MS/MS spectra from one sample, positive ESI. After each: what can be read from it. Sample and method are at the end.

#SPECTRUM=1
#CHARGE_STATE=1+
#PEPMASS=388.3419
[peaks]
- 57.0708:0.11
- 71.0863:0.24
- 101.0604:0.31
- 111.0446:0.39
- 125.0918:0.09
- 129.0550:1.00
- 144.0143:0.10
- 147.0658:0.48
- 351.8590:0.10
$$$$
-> The ion is C22H46NO4+. Likely class: Fatty Acyls. It comes off at 2.6 min. Collision energy 30.
Peak assignments: m/z 57.0708 C4H9+; m/z 71.0863 C5H11+; m/z 101.0604 C5H9O2+; m/z 111.0446 C6H7O2+; m/z 129.0550 C6H9O3+; m/z 147.0658 C6H11O4+

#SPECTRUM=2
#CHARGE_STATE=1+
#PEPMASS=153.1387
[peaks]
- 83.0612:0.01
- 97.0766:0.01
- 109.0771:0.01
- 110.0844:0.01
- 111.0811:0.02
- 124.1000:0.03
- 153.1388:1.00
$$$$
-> The ion is C9H17N2+. It comes off at 2.5 min. Collision energy 30.
Peak assignments: m/z 83.0612 C4H7N2+ loss of C5H10; m/z 97.0766 C5H9N2+ loss of C4H8; m/z 109.0771 C6H9N2+ loss of C3H8; m/z 153.1388 C9H17N2+ (precursor)

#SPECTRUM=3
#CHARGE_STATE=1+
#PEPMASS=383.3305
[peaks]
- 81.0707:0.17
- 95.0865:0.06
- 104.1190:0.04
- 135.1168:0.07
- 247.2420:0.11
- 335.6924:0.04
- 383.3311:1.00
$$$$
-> The ion is C27H43O+. Likely class: Steroids and steroid derivatives. It comes off at 2.6 min. Collision energy 30.
Peak assignments: m/z 81.0707 C6H9+; m/z 95.0865 C7H11+; m/z 135.1168 C10H15+; m/z 383.3311 C27H43O+ (precursor)
Candidates for C27H42O [M+H]+, with the chance of each: 22% 3,5-cholestadien-7-one, CC(C)CCCC(C)C1CCC2C3C(=O)C=C4C=CCCC4(C)C3CCC12C; 9% Cholest-4,6-Dien-3-One, CC(C)CCCC(C)C1CCC2C3C=CC4=CC(=O)CCC4(C)C3CCC12C; 7% CC(C)CCCC(C)C1CCC2C3C(C=O)=C4C=CCCC4(C)C3CCC12C; 5% CC(C)CCCC(C)C1CCC2C3C=CC4CC(=O)C=CC4(C)C3CCC12C; 57% none of these

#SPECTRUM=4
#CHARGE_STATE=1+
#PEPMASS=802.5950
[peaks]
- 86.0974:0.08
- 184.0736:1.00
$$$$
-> Lipid PC 36:2;O (C44H84NO9P, [M+H]+); chains and positions are not fixed. It comes off at 2.6 min. Collision energy 30.
Peak assignments: m/z 86.0974 C5H12N+; m/z 184.0736 C5H15NO4P+

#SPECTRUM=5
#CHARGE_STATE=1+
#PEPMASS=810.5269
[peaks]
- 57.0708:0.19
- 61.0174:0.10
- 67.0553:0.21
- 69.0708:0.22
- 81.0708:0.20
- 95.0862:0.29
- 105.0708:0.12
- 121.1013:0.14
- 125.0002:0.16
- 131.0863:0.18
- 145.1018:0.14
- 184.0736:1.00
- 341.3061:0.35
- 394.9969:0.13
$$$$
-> Lipid PS 38:5 (C44H76NO10P, [M+H]+); chains and positions are not fixed. It comes off at 2.4 min. Collision energy 30.
Peak assignments: m/z 57.0708 C4H9+; m/z 67.0553 C5H7+; m/z 69.0708 C5H9+; m/z 81.0708 C6H9+; m/z 95.0862 C7H11+; m/z 105.0708 C8H9+; m/z 121.1013 C9H13+; m/z 125.0002 C2H6O4P+; m/z 131.0863 C10H11+; m/z 145.1018 C11H13+; m/z 184.0736 C5H15NO4P+; m/z 341.3061 C21H41O3+

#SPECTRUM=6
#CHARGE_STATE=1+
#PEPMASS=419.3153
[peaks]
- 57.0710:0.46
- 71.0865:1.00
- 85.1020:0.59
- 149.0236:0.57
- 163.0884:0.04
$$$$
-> Best formula C26H42O4 as [M+H]+; not identified further. It comes off at 2.6 min. Collision energy 30.
Peak assignments: m/z 57.0710 C4H9+; m/z 71.0865 C5H11+; m/z 85.1020 C6H13+; m/z 149.0236 C8H5O3+

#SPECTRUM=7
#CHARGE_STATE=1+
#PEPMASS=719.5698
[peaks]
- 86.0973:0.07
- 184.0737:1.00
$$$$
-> C39H80N2O7P+; most likely C39H79N2O7P as [M+H]+. No structure assigned. It comes off at 2.4 min. Collision energy 30.
Peak assignments: m/z 86.0973 C5H12N+; m/z 184.0737 C5H15NO4P+

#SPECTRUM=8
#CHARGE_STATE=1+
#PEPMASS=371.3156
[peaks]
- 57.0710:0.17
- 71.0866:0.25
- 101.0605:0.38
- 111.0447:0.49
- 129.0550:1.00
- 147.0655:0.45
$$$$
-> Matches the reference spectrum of Di(2-ethylhexyl) adipate. Formula C22H42O4, ion [M+H]+, structure CCC(CCCC)COC(=O)CCCCC(=O)OCC(CC)CCCC. Compound class: Fatty Acyls. It comes off at 2.4 min. Collision energy 30.
Peak assignments: m/z 57.0710 C4H9+ (piece *CCCC); m/z 71.0866 C5H11+; m/z 101.0605 C5H9O2+; m/z 111.0447 C6H7O2+; m/z 129.0550 C6H9O3+; m/z 147.0655 C6H11O4+

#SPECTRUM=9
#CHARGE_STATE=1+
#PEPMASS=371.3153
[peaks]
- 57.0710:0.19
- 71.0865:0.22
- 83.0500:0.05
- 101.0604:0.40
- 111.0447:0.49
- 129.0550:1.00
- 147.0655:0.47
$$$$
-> Putatively Di(2-ethylhexyl) adipate (C22H42O4, [M+H]+): C(CC)(CCCC)COC(=O)CCCCC(=O)OCC(CC)CCCC. Belongs to Lipids and lipid-like molecules / Fatty Acyls. It comes off at 2.6 min. Collision energy 30.
Peak assignments: m/z 57.0710 C4H9+ (piece *CCCC); m/z 71.0865 C5H11+; m/z 83.0500 C5H7O+; m/z 101.0604 C5H9O2+; m/z 111.0447 C6H7O2+; m/z 129.0550 C6H9O3+; m/z 147.0655 C6H11O4+

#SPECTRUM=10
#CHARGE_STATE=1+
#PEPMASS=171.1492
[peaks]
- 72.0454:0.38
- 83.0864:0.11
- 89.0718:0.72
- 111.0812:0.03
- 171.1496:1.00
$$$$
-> C9H19N2O+; most likely C9H18N2O as [M+H]+. No structure assigned. It comes off at 2.5 min. Collision energy 30.
Peak assignments: m/z 72.0454 C3H6NO+ loss of C6H13N; m/z 83.0864 C6H11+ loss of C3H8N2O; m/z 89.0718 C3H9N2O+ loss of C6H10; m/z 111.0812 C7H11O+ loss of C2H8N2; m/z 171.1496 C9H19N2O+ (precursor)
Candidates for C9H18N2O [M+H]+, with the chance of each: 28% 3-Cyclohexyl-1,1-dimethylurea, CN(C)C(=O)NC1CCCCC1; 72% none of these

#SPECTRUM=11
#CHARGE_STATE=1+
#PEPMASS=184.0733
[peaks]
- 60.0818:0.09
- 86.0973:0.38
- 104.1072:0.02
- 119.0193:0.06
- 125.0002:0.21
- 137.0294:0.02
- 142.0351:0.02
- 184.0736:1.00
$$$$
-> The ion is C5H15NO4P+. Possibly formed in the source. It comes off at 2.5 min. Collision energy 30.
Peak assignments: m/z 60.0818 C3H10N+ loss of C2H5O4P; m/z 86.0973 C5H12N+ loss of H3PO4; m/z 104.1072 C5H14NO+ loss of HPO3; m/z 125.0002 C2H6O4P+ loss of C3H9N; m/z 184.0736 C5H15NO4P+ (precursor)

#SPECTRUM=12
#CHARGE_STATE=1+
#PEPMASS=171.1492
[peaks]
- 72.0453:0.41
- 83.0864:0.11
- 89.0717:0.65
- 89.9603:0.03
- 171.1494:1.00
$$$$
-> C9H19N2O+; most likely C9H18N2O as [M+H]+. No structure assigned. It comes off at 2.7 min. Collision energy 30.
Peak assignments: m/z 72.0453 C3H6NO+ loss of C6H13N; m/z 83.0864 C6H11+ loss of C3H8N2O; m/z 89.0717 C3H9N2O+ loss of C6H10; m/z 171.1494 C9H19N2O+ (precursor)
Candidates for C9H18N2O [M+H]+, with the chance of each: 28% 3-Cyclohexyl-1,1-dimethylurea, CN(C)C(=O)NC1CCCCC1; 72% none of these

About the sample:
Species: Homo sapiens
Mass spectrometer: Thermo Q Exactive Orbitrap
Material: whole blood
Extract: methanol
Method: reversed-phase C18, positive mode
Clinical group: healthy control
This injection: chromatography: Reversed phase; Phenomenex Kinetex C18 (30 x 2.1mm,1.7um); disease state: Healthy control
Title: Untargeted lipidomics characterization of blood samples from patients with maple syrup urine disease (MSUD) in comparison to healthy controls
